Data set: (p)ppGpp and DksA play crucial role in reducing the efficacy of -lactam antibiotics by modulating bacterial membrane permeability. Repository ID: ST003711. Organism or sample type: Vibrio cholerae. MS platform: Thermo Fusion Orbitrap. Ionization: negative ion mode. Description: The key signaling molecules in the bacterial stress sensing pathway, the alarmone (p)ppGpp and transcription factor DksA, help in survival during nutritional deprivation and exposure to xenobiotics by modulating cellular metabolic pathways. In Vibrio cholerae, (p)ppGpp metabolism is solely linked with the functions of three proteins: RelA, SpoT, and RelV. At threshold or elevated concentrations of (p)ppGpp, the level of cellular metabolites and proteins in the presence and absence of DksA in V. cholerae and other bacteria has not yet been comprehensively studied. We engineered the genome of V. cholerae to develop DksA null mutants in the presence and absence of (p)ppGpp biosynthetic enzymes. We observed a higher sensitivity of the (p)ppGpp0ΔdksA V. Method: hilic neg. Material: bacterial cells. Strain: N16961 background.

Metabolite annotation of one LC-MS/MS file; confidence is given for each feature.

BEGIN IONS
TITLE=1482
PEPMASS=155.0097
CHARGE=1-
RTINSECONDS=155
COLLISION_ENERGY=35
50.973 13
59.014 999 C2H3O2- loss of C3N2O2
70.049 14
85.112 15
96.124 16
111.020 140 C4H3N2O2- loss of CO2
111.045 21
END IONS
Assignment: Tentative composition C5H3N2O4-. Confidence 0.69.
Structure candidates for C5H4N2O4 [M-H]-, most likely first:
  0.15 Orotic acid, O=C(O)c1cc(O)nc(O)n1
  0.85 none of these

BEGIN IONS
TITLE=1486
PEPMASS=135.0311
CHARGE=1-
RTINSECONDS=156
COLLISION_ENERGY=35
65.014 250 C3HN2- loss of C2H2N2O
66.009 87
92.025 999 C4H2N3- loss of HNCO
99.925 24
106.028 15
133.015 20
135.031 514 C5H3N4O- (precursor)
END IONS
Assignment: Composition C5H3N4O-; not identified further. Class: Imidazopyrimidines. Confidence 1.00.

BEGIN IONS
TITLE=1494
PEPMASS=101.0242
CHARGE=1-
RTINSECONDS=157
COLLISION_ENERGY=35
57.034 125 C3H5O- loss of CO2
59.014 999 C2H3O2- loss of C2H2O
60.017 102
101.024 79 C4H5O3- (precursor)
END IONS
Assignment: Ion C4H5O3-, likely [M-H]- of C4H6O3; structure open. Confidence 0.90.
Structure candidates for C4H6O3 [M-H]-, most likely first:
  0.04 2-hydroxy-2-butenoic acid, CC=C(O)C(=O)O
  0.04 T-HCA, O=C(O)C=CCO
  0.03 3-hydroxybut-2-enoic acid, CC(O)=CC(=O)O
  0.89 none of these

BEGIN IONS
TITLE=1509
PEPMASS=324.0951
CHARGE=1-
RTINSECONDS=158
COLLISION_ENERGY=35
59.013 29
65.948 14
80.917 124
82.041 17
107.036 39
108.020 73 C4H2N3O-
110.899 25
112.896 24
122.035 22
126.030 30
132.935 18
133.015 351
134.036 55 C6H4N3O- loss of C6H10N2O5
135.031 17
150.042 999 C5H4N5O- loss of C7H10O5
164.057 143 C6H6N5O- loss of C6H8O5
182.090 17
192.052 231 C7H6N5O2- loss of C5H8O4
204.053 52 C8H6N5O2- loss of C4H8O4
228.053 21
262.750 16
264.074 24
282.084 107 C10H12N5O5- loss of C2H2O
324.095 52 C12H14N5O6- (precursor)
END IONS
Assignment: Ion C12H14N5O6-, likely [M-H]- of C12H15N5O6; structure open. Class: Purine nucleosides. Confidence 0.99.
Structure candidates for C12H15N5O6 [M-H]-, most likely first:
  0.24 CC(=O)NC1=NC(=O)C2N=CN(C3OC(CO)C(O)C3O)C2=N1
  0.04 CC(=O)OCC1OC(n2cnc3c(=O)[nH]c(N)nc32)C(O)C1O
  0.72 none of these

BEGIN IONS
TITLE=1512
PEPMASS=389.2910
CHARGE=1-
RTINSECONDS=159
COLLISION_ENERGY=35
59.014 999 C2H3O2-
63.021 11
78.952 11
129.003 11
222.801 10
336.772 15
357.315 12
END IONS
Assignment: Composition C21H41O6-; not identified further. Confidence 0.94.

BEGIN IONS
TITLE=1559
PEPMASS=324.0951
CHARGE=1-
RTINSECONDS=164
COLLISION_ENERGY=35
56.935 17
59.013 27
65.975 15
78.918 18
80.916 105
100.077 18
107.036 40 C4H3N4-
108.020 79 C4H2N3O-
112.896 33
126.031 36
129.827 13
133.015 313
134.036 60 C6H4N3O- loss of C6H10N2O5
150.042 999 C5H4N5O- loss of C7H10O5
164.057 144 C6H6N5O- loss of C6H8O5
176.046 17
192.052 218 C7H6N5O2- loss of C5H8O4
200.056 14
204.053 48 C8H6N5O2- loss of C4H8O4
216.054 15
228.052 25
246.064 25
251.079 18
253.230 15
264.074 15
282.084 113 C10H12N5O5- loss of C2H2O
324.095 64 C12H14N5O6- (precursor)
END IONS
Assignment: Ion C12H14N5O6-, likely [M-H]- of C12H15N5O6; structure open. Class: Purine nucleosides. Confidence 0.99.
Structure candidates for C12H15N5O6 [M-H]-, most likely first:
  0.24 CC(=O)NC1=NC(=O)C2N=CN(C3OC(CO)C(O)C3O)C2=N1
  0.04 CC(=O)OCC1OC(n2cnc3c(=O)[nH]c(N)nc32)C(O)C1O
  0.72 none of these

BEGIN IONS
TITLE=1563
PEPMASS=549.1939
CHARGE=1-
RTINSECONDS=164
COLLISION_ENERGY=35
54.024 64
89.024 192 C3H5O3-
135.031 103
231.135 75 C10H19N2O4-
274.093 999 C11H16NO7-
436.071 66 C15H18NO14- loss of C7H15N
442.034 65
472.400 64
473.061 63
END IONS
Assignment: Composition C22H33N2O14-; not identified further. This ion alone may not settle the call. Confidence 0.98.

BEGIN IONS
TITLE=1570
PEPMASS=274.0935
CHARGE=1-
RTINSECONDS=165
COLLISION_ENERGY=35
58.029 27
71.013 83 C3H3O2-
83.013 20
87.008 33
89.024 999 C3H5O3- loss of C8H11NO4
96.045 21
99.008 15
100.040 111 C4H6NO2- loss of C7H10O5
101.024 19
112.040 45 C5H6NO2- loss of C6H10O5
124.040 17
140.035 14
142.050 35
154.051 19
184.060 11
202.071 46 C8H12NO5- loss of C3H4O2
232.082 69 C9H14NO6- loss of C2H2O
274.093 532 C11H16NO7- (precursor)
END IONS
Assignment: Composition C11H16NO7-; not identified further. May be an in-source fragment. Confidence 1.00.

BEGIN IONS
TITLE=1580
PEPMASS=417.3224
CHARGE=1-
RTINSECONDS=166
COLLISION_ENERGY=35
59.014 999 C2H3O2-
70.091 18
79.996 18
88.063 15
108.892 18
114.859 18
117.090 15
135.031 56
282.923 18
298.735 20
END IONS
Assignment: Composition C23H45O6-; not identified further. Confidence 0.93.

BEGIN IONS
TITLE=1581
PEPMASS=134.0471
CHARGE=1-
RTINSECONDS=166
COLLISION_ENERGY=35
54.031 128
65.014 178 C3HN2- loss of C2H3N3
66.964 132
92.025 312 C4H2N3- loss of CH2N2
99.925 212
102.129 125
107.036 399 C4H3N4- loss of HCN
134.047 999 C5H4N5- (precursor)
END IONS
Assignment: Composition C5H4N5-; not identified further. Confidence 1.00.

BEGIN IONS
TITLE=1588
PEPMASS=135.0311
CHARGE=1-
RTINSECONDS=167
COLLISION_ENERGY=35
59.013 13
65.014 250 C3HN2- loss of C2H2N2O
66.009 85
75.008 40
92.025 999 C4H2N3- loss of HNCO
99.925 80
106.028 10
107.050 11
133.015 22
135.031 510 C5H3N4O- (precursor)
END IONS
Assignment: Ion C5H3N4O-, likely [M-H]- of C5H4N4O; structure open. Class: Imidazopyrimidines. Confidence 1.00.
Structure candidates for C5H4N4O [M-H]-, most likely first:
  0.26 Hypoxanthine, Oc1ncnc2nc[nH]c12
  0.16 Allopurinol, Oc1ncnc2n[nH]cc12
  0.05 2-Hydroxypurine, O=c1ncc2[nH]cnc2[nH]1
  0.53 none of these

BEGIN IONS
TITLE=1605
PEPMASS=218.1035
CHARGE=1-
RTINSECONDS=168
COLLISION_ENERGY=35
53.084 35
59.013 75 C2H3O2- acetate or sugar cross-ring ion
71.013 114 C3H3O2- loss of C6H13NO3
71.050 320 C4H7O- from *C(C)(C)CO
85.892 32
88.040 999 C3H6NO2- loss of C6H10O3
99.045 70 C5H7O2- loss of C4H9NO3
116.071 93 C5H10NO2- loss of C4H6O3
130.087 32
135.031 36
146.082 475 C6H12NO3- from *NC(=O)C(O)C(C)(C)CO
173.093 44
187.108 70
188.112 46
218.103 92 C9H16NO5- (precursor)
END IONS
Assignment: Putatively pantothenic acid (C9H17NO5, [M-H]-): CC(C)(CO)C(O)C(=O)NCCC(=O)O. Class: Organic oxygen compounds > Organooxygen compounds.
